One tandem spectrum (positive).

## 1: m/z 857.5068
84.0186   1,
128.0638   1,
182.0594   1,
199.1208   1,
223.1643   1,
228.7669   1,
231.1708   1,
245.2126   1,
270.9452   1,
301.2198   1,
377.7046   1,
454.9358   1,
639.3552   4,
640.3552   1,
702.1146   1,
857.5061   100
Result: No annotation. tR 855 s.

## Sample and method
Source given for the study: environmental samples
Instrument: Q Exactive
Preparation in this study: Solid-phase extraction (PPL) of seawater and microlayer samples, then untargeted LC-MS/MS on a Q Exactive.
Material: sea surface microlayer
Extract: solid-phase extraction (PPL)
Setting: seaspray mesocosm
Data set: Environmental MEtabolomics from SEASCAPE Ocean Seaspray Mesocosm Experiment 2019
